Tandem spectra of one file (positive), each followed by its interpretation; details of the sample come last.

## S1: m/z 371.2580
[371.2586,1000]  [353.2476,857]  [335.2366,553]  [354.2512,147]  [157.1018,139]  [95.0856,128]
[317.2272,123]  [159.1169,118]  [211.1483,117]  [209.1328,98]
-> Ion formula C24H35O3+; adduct and structure open. Likely class: Steroids and steroid derivatives. Observed at 4.6 min.
Fragment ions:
95.0856 C7H11+
157.1018 C12H13+
159.1169 C12H15+
209.1328 C16H17+
211.1483 C16H19+
317.2272 C24H29+
335.2366 C24H31O+
353.2476 C24H33O2+
371.2586 precursor

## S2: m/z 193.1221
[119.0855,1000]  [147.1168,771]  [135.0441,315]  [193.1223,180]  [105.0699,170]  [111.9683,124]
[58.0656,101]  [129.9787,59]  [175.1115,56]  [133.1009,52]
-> Ion formula C12H17O2+; adduct and structure open. Observed at 4.6 min.
Fragment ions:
105.0699 C8H9+
119.0855 C9H11+
133.1009 C10H13+
135.0441 C8H7O2+
147.1168 C11H15+
175.1115 C12H15O+

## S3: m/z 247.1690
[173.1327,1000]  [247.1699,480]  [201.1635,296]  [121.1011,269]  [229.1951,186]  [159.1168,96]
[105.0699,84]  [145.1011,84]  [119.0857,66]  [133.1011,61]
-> Ion formula C16H23O2+; adduct and structure open. Observed at 4.6 min.
Fragment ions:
105.0699 C8H9+
119.0857 C9H11+
121.1011 C9H13+
133.1011 C10H13+
145.1011 C11H13+
159.1168 C12H15+
173.1327 C13H17+
201.1635 C15H21+
247.1699 precursor

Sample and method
Source: Rattus norvegicus
Mass spectrometer: Q Exactive
Preparation in this study: Cecum content extracted in 50% methanol, diluted 10x, 5 uL injected; C18 reverse-phase UHPLC on Thermo Q Exactive, positive mode LC-MS/MS.
Study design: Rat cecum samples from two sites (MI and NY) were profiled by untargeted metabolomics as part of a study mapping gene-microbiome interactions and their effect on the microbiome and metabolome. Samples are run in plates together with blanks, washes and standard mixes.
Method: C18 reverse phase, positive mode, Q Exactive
Material: cecum
Setting: site MI
Extract: 50% MeOH
Study: CMI - SEED - Cecum Metabolomics
Repository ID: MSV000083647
